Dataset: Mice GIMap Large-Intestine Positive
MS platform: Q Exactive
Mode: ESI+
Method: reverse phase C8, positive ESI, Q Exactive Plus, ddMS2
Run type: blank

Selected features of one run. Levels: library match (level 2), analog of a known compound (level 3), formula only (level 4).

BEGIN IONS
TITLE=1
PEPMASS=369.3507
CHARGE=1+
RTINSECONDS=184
55.055 15 C4H7+
57.070 16 C4H9+
67.054 24 C5H7+
69.070 19 C5H9+
79.054 18 C6H7+
81.070 50 C6H9+
83.085 23 C6H11+
91.054 15 C7H7+
93.070 24 C7H9+
95.085 58 C7H11+
105.070 22 C8H9+
107.085 28 C8H11+
109.101 45 C8H13+
119.085 22 C9H11+
121.101 17 C9H13+
123.117 16 C9H15+
133.101 17 C10H13+
135.117 29 C10H15+
147.117 50 C11H15+
161.132 32 C12H17+
175.148 13 C13H19+ (loss of C14H26)
369.351 100 precursor
END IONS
The ion is C27H45+. Confidence 1.00.

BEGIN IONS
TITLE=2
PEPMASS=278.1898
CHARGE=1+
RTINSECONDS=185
58.065 5 C3H8N+ dimethyliminium
79.054 2
84.081 12 C5H10N+ (loss of C15H14)
91.054 47 C7H7+ benzyl/tropylium
103.054 2 C8H7+ (loss of C12H17N)
105.070 37 C8H9+ (loss of C12H15N)
115.054 3 C9H7+ (loss of C11H17N)
117.070 32 C9H9+ (loss of C11H15N)
129.070 6 C10H9+ (loss of C10H15N)
141.069 2 C11H9+ (loss of C9H15N)
155.085 9 C12H11+ (loss of C8H13N)
178.077 6 C14H10+•
179.085 5 C14H11+ (loss of C6H13N)
191.085 22 C15H11+ (loss of C5H13N)
192.093 2
193.101 2 C15H13+ (loss of C5H11N)
203.085 5
204.093 4
205.101 10 C16H13+ (*C=C1c2ccccc2CCc2ccccc21)
218.109 12 C17H14+•
233.132 30 C18H17+ (loss of C2H7N)
278.190 100 precursor
END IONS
Neutral formula C20H23N ([M+H]+); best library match Amitriptyline, SMILES CN(C)CCC=C1c2ccccc2CCc2ccccc21. Belongs to Benzenoids / Dibenzocycloheptenes.

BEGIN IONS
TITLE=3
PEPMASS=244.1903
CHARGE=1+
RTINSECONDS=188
55.054 12 C4H7+ (loss of C9H19NO3)
57.070 7 C4H9+ (loss of C9H17NO3)
67.054 9 C5H7+ (loss of C8H19NO3)
69.070 9 C5H9+ (loss of C8H17NO3)
79.054 5 C6H7+ (loss of C7H19NO3)
81.070 16 C6H9+ (loss of C7H17NO3)
83.085 15 C6H11+ (loss of C7H15NO3)
93.070 8 C7H9+ (loss of C6H17NO3)
95.085 15 C7H11+ (loss of C6H15NO3)
97.065 4
97.101 9 C7H13+ (loss of C6H13NO3)
107.085 10 C8H11+ (loss of C5H15NO3)
109.101 4
121.101 9 C9H13+ (loss of C4H13NO3)
135.117 3
163.148 11 C12H19+ (loss of CH7NO3)
173.132 3
180.174 21 C12H22N+ (loss of CH2O2 + H2O)
181.159 4
198.185 5 C12H24NO+ (loss of CH2O2)
208.169 13 C13H22NO+ (loss of 2 H2O)
226.180 100 C13H24NO2+ (loss of H2O)
END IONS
Likely formula C13H25NO3 ([M+H]+, ion C13H26NO3+). Confidence 0.98.
Ranked candidates for C13H25NO3 [M+H]+: 13-amino-13-oxotridecanoic acid, NC(=O)CCCCCCCCCCCC(=O)O (in silico), p=0.21; none of these, p=0.79

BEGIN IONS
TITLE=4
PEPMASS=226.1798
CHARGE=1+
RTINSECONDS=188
55.054 39 C4H7+ (loss of C9H17NO2)
57.070 20 C4H9+ (loss of C9H15NO2)
67.054 24 C5H7+ (loss of C8H17NO2)
69.070 26 C5H9+ (loss of C8H15NO2)
71.086 9 C5H11+ (loss of C8H13NO2)
79.054 15 C6H7+ (loss of C7H17NO2)
81.070 41 C6H9+ (loss of C7H15NO2)
83.085 37 C6H11+ (loss of C7H13NO2)
91.054 14
93.070 22 C7H9+ (loss of C6H15NO2)
95.085 35 C7H11+ (loss of C6H13NO2)
97.065 11 C6H9O+ (loss of C7H15NO)
97.101 19 C7H13+ (loss of C6H11NO2)
107.085 25 C8H11+ (loss of C5H13NO2)
121.101 17 C9H13+ (loss of C4H11NO2)
163.148 29 C12H19+ (loss of CH5NO2)
173.132 9
180.174 58 C12H22N+ (loss of CH2O2)
181.159 11 C12H21O+ (loss of CH3NO)
198.185 11
208.169 24
226.179 100 precursor
END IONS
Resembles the [M+H-H2O]+ spectrum of FA 13:1;O2 (m/z 227.1642); the precursor differs by +HN -O. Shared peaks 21, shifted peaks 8. Ion formula C13H24NO2+. Probably O replaced by NH (such as acid to amide); the site is not known. The scaffold is a hypothesis. Possibly an in-source product of 3.

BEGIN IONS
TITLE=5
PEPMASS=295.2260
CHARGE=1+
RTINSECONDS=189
55.054 46 C4H7+
57.070 33 C4H9+
67.054 74 C5H7+
69.070 44 C5H9+
71.085 31 C5H11+
79.054 41 C6H7+
81.070 82 C6H9+
83.085 32 C6H11+
91.054 34 C7H7+
93.070 59 C7H9+
95.049 46 C6H7O+
95.085 53 C7H11+
97.101 22 C7H13+ (loss of C11H18O3)
105.070 29 C8H9+ (loss of C10H22O3)
107.085 29 C8H11+ (loss of C10H20O3)
109.101 34 C8H13+ (loss of C10H18O3)
119.086 23 C9H11+ (loss of C9H20O3)
121.101 35 C9H13+ (loss of C9H18O3)
133.101 25 C10H13+ (loss of C8H18O3)
135.117 28 C10H15+ (loss of C8H16O3)
277.216 100 C18H29O2+ (loss of H2O)
295.226 43 precursor
END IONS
The ion is C18H31O3+. Confidence 1.00.

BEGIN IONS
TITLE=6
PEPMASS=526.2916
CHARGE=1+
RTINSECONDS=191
55.054 9 C4H7+
57.034 9 C3H5O+
57.070 22 C4H9+
60.045 11 C2H6NO+
67.054 37 C5H7+
69.070 9 C5H9+
71.085 15 C5H11+
79.054 28 C6H7+
81.070 24 C6H9+
88.039 55 C3H6NO2+
91.054 31 C7H7+
93.070 19 C7H9+
95.085 20 C7H11+
98.984 29 H4O4P+
105.070 16 C8H9+
106.050 23 C3H8NO3+
119.085 10 C9H11+
131.085 10 C10H11+
155.010 23 C3H8O5P+
341.304 76 C21H41O3+ (loss of C6H4NO4P)
385.273 100 C25H37O3+ (loss of C2H8NO4P)
421.270 16 C21H42O6P+ (loss of C6H3NO)
END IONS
lysophosphatidylethanolamine; LPE 22:6; C27H44NO7P; [M+H]+.

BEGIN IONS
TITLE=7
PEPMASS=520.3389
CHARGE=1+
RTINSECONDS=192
55.054 1
58.065 1
59.049 2
60.081 14 C3H10N+
67.054 2
69.070 1
71.073 5
81.070 3
86.096 49 C5H12N+
95.085 2
98.984 3
104.107 68 C5H14NO+
125.000 27 C2H6O4P+
148.004 1
184.073 100 C5H15NO4P+
502.328 5 C26H49NO6P+ (loss of H2O)
520.339 17 precursor
END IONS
LPC 18:2, C26H50NO7P, [M+H]+; lysophosphatidylcholine by its class-specific fragments.

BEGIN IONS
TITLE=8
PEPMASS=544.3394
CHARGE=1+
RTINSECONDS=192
60.081 10 C3H10N+
67.054 1
71.073 4
86.096 40 C5H12N+
91.054 1
98.984 3
104.107 34 C5H14NO+
125.000 26 C2H6O4P+
184.073 100 C5H15NO4P+
198.127 1
371.248 3
526.328 3
544.341 9 precursor
END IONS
Level 3: LPC 20:4 | C28H50NO7P | [M+H]+.

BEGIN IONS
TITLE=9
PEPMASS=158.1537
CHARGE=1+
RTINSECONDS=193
56.050 1
57.070 18 C4H9+ (loss of C5H11NO)
69.070 1
70.065 2
74.024 1
74.060 1
84.044 1
84.081 1
86.096 1
88.076 1
95.049 1
95.085 1
97.008 1
98.060 2
102.091 47 C5H12NO+ (loss of C4H8)
106.992 1
112.076 6
112.112 4 C7H14N+ (loss of C2H6O)
113.059 1
116.107 1
140.070 1
158.154 100 precursor
END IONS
Likely formula C9H19NO ([M+H]+, ion C9H20NO+). Confidence 0.99.
Ranked candidates for C9H19NO [M+H]+: N,N-dibutylformamide, CCCCN(C=O)CCCC, p=0.12; N-(2-methylpropyl)pentanamide, CCCCC(=O)NCC(C)C, p=0.04; none of these, p=0.84

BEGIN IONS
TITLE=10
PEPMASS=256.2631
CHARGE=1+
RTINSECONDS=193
55.054 9 C4H7+
57.070 8 C4H9+ (loss of C12H25NO)
60.045 2 C2H6NO+ (loss of C14H28)
67.054 11 C5H7+ (loss of C11H27NO)
69.070 9 C5H9+ (loss of C11H25NO)
71.049 4 C4H7O+ (loss of C12H27N)
71.085 2 C5H11+ (loss of C11H23NO)
74.060 1 C3H8NO+ (loss of C13H26)
79.054 2 C6H7+ (loss of C10H27NO)
81.070 12 C6H9+ (loss of C10H25NO)
83.085 8 C6H11+ (loss of C10H23NO)
88.076 3 C4H10NO+ (loss of C12H24)
93.070 2 C7H9+ (loss of C9H25NO)
95.085 13 C7H11+ (loss of C9H23NO)
97.101 4 C7H13+ (loss of C9H21NO)
102.091 2 C5H12NO+ (loss of C11H22)
105.070 2
109.101 5 C8H13+ (loss of C8H21NO)
121.028 3
196.141 3
238.253 2 C16H32N+ (loss of H2O)
256.263 100 precursor
END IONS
Likely formula C16H33NO ([M+H]+, ion C16H34NO+). Confidence 0.73.
Ranked candidates: Palmitamide, CCCCCCCCCCCCCCCC(N)=O as [M+H]+, p=0.30; hexadec-9-en-2-one, CCCCCCC=CCCCCCCC(C)=O as [M+NH4]+, p=0.03; none of these, p=0.67

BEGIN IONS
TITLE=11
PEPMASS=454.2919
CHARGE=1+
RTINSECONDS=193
55.054 3
57.034 7 C3H5O+
57.070 24 C4H9+
62.060 9 C2H8NO+
67.054 5 C5H7+
69.070 5 C5H9+
71.085 14 C5H11+
81.070 8 C6H9+
83.085 5 C6H11+
85.028 5 C4H5O2+
85.101 9 C6H13+
89.059 2
95.085 10 C7H11+
97.101 2
98.984 2
109.101 4 C8H13+
155.010 2
165.091 2
282.279 8 C18H36NO+ (loss of C3H9O6P)
313.273 100 C19H37O3+ (loss of C2H8NO4P)
393.239 3
436.280 2
END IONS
Level 3: LPE 16:0 | C21H44NO7P | [M+H]+.

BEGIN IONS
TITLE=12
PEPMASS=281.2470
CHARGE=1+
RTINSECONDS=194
55.054 71 C4H7+
57.070 35 C4H9+
67.054 60 C5H7+
69.070 100 C5H9+
79.054 22 C6H7+
81.070 85 C6H9+
83.085 74 C6H11+ (loss of C12H22O2)
91.054 19 C7H7+ (loss of C11H26O2)
93.070 32 C7H9+ (loss of C11H24O2)
95.085 80 C7H11+ (loss of C11H22O2)
97.101 62 C7H13+ (loss of C11H20O2)
107.085 24 C8H11+ (loss of C10H22O2)
109.101 41 C8H13+ (loss of C10H20O2)
111.117 22 C8H15+ (loss of C10H18O2)
119.085 20 C9H11+ (loss of C9H22O2)
121.101 25 C9H13+ (loss of C9H20O2)
123.117 19 C9H15+ (loss of C9H18O2)
133.101 21 C10H13+ (loss of C8H20O2)
135.117 19 C10H15+ (loss of C8H18O2)
245.226 30 C18H29+ (loss of 2 H2O)
263.237 31 C18H31O+ (loss of H2O)
281.247 30 precursor
END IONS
The ion is C18H33O2+. Confidence 1.00.

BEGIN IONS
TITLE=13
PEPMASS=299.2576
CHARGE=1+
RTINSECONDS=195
55.054 60 C4H7+
57.070 75 C4H9+
67.054 69 C5H7+
69.070 79 C5H9+
71.085 51 C5H11+
79.054 21 C6H7+
81.070 100 C6H9+
83.085 57 C6H11+
93.070 21 C7H9+
95.085 71 C7H11+
97.101 55 C7H13+
107.085 24 C8H11+ (loss of C10H24O3)
109.101 41 C8H13+ (loss of C10H22O3)
111.117 25 C8H15+ (loss of C10H20O3)
119.085 21 C9H11+ (loss of C9H24O3)
121.101 21 C9H13+ (loss of C9H22O3)
123.117 21 C9H15+ (loss of C9H20O3)
133.101 19 C10H13+ (loss of C8H22O3)
141.127 17 C9H17O+ (loss of C9H18O2)
245.226 26 C18H29+ (loss of 3 H2O)
263.236 30 C18H31O+ (loss of 2 H2O)
299.256 29 precursor
END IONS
The ion is C18H35O3+. Likely class: Fatty Acyls. Confidence 1.00.

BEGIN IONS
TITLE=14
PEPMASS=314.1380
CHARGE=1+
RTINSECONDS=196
184.112 9 C13H14N+ (loss of C5H6O4)
212.107 17 C14H14NO+ (loss of C4H6O3)
268.096 100 C16H14NO3+ (loss of C2H6O)
286.107 26 C16H16NO4+ (loss of C2H4)
314.138 2 precursor
END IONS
Best structure, with high confidence: Coumarin 314, CCOC(=O)c1cc2cc3c4c(c2oc1=O)CCCN4CCC3 (C18H19NO4, [M+H]+). Likely class: Coumarins and derivatives. Confidence 0.90.
Ranked candidates for C18H19NO4 [M+H]+: Coumarin 314, CCOC(=O)c1cc2cc3c4c(c2oc1=O)CCCN4CCC3, p=0.90; none of these, p=0.10

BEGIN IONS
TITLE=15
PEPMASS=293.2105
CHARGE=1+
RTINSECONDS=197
55.054 10 C4H7+
67.054 22 C5H7+
69.070 7 C5H9+
71.085 6 C5H11+
79.054 10 C6H7+
81.033 8 C5H5O+
81.070 22 C6H9+
91.054 8 C7H7+
93.070 9 C7H9+
95.049 27 C6H7O+ (loss of C12H22O2)
95.085 19 C7H11+ (loss of C11H18O3)
105.070 6 C8H9+ (loss of C10H20O3)
107.085 6 C8H11+ (loss of C10H18O3)
109.101 8 C8H13+ (loss of C10H16O3)
121.065 5 C8H9O+ (loss of C10H20O2)
131.085 6 C10H11+ (loss of C8H18O3)
151.112 27 C10H15O+ (loss of C8H14O2)
163.111 5 C11H15O+ (loss of C7H14O2)
177.127 5 C12H17O+ (loss of C6H12O2)
223.132 6 C13H19O3+ (loss of C5H10)
275.200 11 C18H27O2+ (loss of H2O)
293.211 100 precursor
END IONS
The ion is C18H29O3+. Likely class: Fatty Acyls. Confidence 1.00.

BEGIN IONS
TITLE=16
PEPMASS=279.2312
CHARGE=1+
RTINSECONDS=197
55.054 10 C4H7+
57.070 5 C4H9+
67.054 95 C5H7+
69.070 10 C5H9+
79.054 13 C6H7+
81.070 100 C6H9+ (loss of C12H22O2)
83.085 6 C6H11+ (loss of C12H20O2)
91.054 5 C7H7+ (loss of C11H24O2)
93.070 12 C7H9+ (loss of C11H22O2)
95.085 84 C7H11+ (loss of C11H20O2)
107.085 9 C8H11+ (loss of C10H20O2)
109.101 40 C8H13+ (loss of C10H18O2)
121.101 8 C9H13+ (loss of C9H18O2)
123.117 22 C9H15+ (loss of C9H16O2)
131.085 5 C10H11+ (loss of C8H20O2)
135.116 5 C10H15+ (loss of C8H16O2)
137.132 9 C10H17+ (loss of C8H14O2)
147.116 4 C11H15+ (loss of C7H16O2)
149.023 10
173.132 5
261.221 5 C18H29O+ (loss of H2O)
279.231 39 precursor
END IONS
The ion is C18H31O2+. Likely class: Fatty Acyls. Confidence 1.00.

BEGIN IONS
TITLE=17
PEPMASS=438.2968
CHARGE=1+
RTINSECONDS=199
55.055 12
56.050 7
57.070 7
67.054 13
69.070 13
70.065 6
81.070 14 C6H9+
83.086 10 C6H11+
84.081 26 C5H10N+
93.070 8
95.086 14 C7H11+
97.101 6 C7H13+
98.984 8 H4O4P+
107.085 6
109.101 5
123.044 6
155.010 9 C3H8O5P+
266.284 100 C18H36N+ (loss of C3H9O6P)
284.294 51 C18H38NO+ (loss of C3H7O5P)
364.261 6 C18H39NO4P+ (loss of C3H6O2)
420.287 38 C21H43NO5P+ (loss of H2O)
438.297 64 precursor
END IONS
[M+H]+ of C21H44NO6P. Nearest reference: LPE O-16:1; the fit is partial.

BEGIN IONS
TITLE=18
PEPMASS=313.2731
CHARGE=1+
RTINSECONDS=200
55.054 83 C4H7+
57.070 66 C4H9+
67.054 70 C5H7+
69.070 98 C5H9+
71.085 30 C5H11+
79.054 23 C6H7+
81.070 96 C6H9+
83.085 70 C6H11+
91.054 23 C7H7+
93.070 33 C7H9+
95.085 100 C7H11+
97.101 60 C7H13+
107.085 27 C8H11+
109.101 47 C8H13+
111.117 20 C8H15+
119.085 21 C9H11+ (loss of C10H26O3)
121.101 29 C9H13+ (loss of C10H24O3)
123.117 22 C9H15+ (loss of C10H22O3)
135.117 23 C10H15+ (loss of C9H22O3)
245.226 27 C18H29+ (loss of CH8O3)
263.236 33 C18H31O+ (loss of CH6O2)
313.273 87 precursor
END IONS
The ion is C19H37O3+. Likely class: Fatty Acyls. Confidence 1.00.

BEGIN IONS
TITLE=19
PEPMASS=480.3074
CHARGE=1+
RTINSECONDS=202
55.054 15 C4H7+
57.034 7 C3H5O+
57.070 6 C4H9+
62.060 3
67.054 10 C5H7+
69.070 19 C5H9+
71.085 3
79.054 4 C6H7+
81.070 12 C6H9+
83.085 12 C6H11+
93.070 7 C7H9+
95.085 12 C7H11+
97.101 7 C7H13+
107.085 5 C8H11+
109.101 6 C8H13+
121.101 6 C9H13+
126.022 8
135.117 5 C10H15+
308.294 4
337.252 5
339.289 100 C21H39O3+ (loss of C2H8NO4P)
462.265 8
END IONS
lysophosphatidylethanolamine; LPE 18:1; C23H46NO7P; [M+H]+.

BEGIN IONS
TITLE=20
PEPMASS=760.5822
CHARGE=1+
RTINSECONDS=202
60.081 6 C3H10N+
71.073 4
86.096 32 C5H12N+
98.984 4
104.107 2
125.000 22 C2H6O4P+
184.073 100 C5H15NO4P+
END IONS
Level 3: PC 34:1 | C42H82NO8P | [M+H]+.

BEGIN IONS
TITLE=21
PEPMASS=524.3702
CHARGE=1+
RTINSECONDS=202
55.054 4
57.034 2
57.070 4 C4H9+
60.081 15 C3H10N+
67.054 3
69.070 5 C5H9+
71.073 6
71.085 2
81.070 4 C6H9+
83.085 4
86.096 49 C5H12N+
88.039 2
93.070 2
95.085 4
97.101 2
98.984 5 H4O4P+
104.107 93 C5H14NO+
125.000 29 C2H6O4P+
184.073 100 C5H15NO4P+
339.288 22 C21H39O3+ (loss of C5H16NO4P)
506.359 7 C26H53NO6P+ (loss of H2O)
524.370 27 precursor
END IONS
Lipid: LPC 18:0 (C26H54NO7P, [M+H]+).

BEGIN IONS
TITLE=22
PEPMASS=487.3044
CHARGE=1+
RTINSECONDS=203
67.054 8 C5H7+
69.070 5 C5H9+
79.054 6 C6H7+
81.070 21 C6H9+
91.054 9 C7H7+
93.070 11 C7H9+
95.085 22 C7H11+
105.070 6 C8H9+
107.085 10 C8H11+
109.101 11 C8H13+
121.101 8 C9H13+
123.117 7 C9H15+
133.101 12 C10H13+
151.075 10 C9H11O2+
154.062 10 C8H10O3+•
169.086 7 C9H13O3+
182.057 7
197.081 100 C10H13O4+
231.101 6 C14H15O3+
235.096 5 C13H15O4+
237.111 10 C13H17O4+
469.291 6
END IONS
The ion is C29H43O6+. Likely class: Prenol lipids. Confidence 1.00.

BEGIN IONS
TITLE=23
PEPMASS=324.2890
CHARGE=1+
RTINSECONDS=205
55.054 8 C4H7+
57.070 4 C4H9+
62.060 100 C2H8NO+
67.054 18 C5H7+
69.070 9 C5H9+
71.085 3
79.054 4 C6H7+
81.070 17 C6H9+
83.085 4 C6H11+
91.054 3
93.070 5 C7H9+
95.085 15 C7H11+
97.101 2
107.085 3
109.101 7 C8H13+
121.101 2
123.116 2
133.101 2
245.227 2
306.278 3
307.263 6 C20H35O2+ (loss of NH3)
324.290 21 precursor
END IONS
[M+H]+ of NAE 18:2, C20H37NO2. Confidence 0.99.

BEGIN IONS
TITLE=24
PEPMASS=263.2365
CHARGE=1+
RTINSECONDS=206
55.055 16 C4H7+
57.070 14 C4H9+
67.054 70 C5H7+ (loss of C13H24O)
69.070 18 C5H9+ (loss of C13H22O)
79.054 21 C6H7+ (loss of C12H24O)
81.070 84 C6H9+ (loss of C12H22O)
83.085 12 C6H11+ (loss of C12H20O)
91.054 19 C7H7+ (loss of C11H24O)
93.070 26 C7H9+ (loss of C11H22O)
95.085 79 C7H11+ (loss of C11H20O)
105.070 17 C8H9+ (loss of C10H22O)
107.085 18 C8H11+ (loss of C10H20O)
109.101 38 C8H13+ (loss of C10H18O)
119.085 18 C9H11+ (loss of C9H20O)
121.101 20 C9H13+ (loss of C9H18O)
123.117 16 C9H15+ (loss of C9H16O)
133.101 19 C10H13+ (loss of C8H18O)
135.117 15 C10H15+ (loss of C8H16O)
147.117 13 C11H15+ (loss of C7H16O)
149.132 11 C11H17+ (loss of C7H14O)
245.226 42 C18H29+ (loss of H2O)
263.236 100 precursor
END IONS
The ion is C18H31O+. Likely class: Fatty Acyls. Confidence 1.00.

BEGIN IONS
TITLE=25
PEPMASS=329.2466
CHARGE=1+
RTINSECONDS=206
55.018 100 C3H3O+
67.054 26 C5H7+
79.054 17 C6H7+
81.070 31 C6H9+
89.005 31
91.054 24 C7H7+
93.070 28 C7H9+
95.016 16
95.085 25 C7H11+
97.013 13
105.070 19 C8H9+
107.085 19 C8H11+
109.101 15 C8H13+
115.021 26
117.070 13 C9H9+
119.085 19 C9H11+
121.101 19 C9H13+
131.085 20 C10H11+ (loss of C12H22O2)
133.101 18 C10H13+ (loss of C12H20O2)
143.016 42
145.101 16 C11H13+ (loss of C11H20O2)
329.246 91 precursor
END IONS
The ion is C22H33O2+. Confidence 1.00.
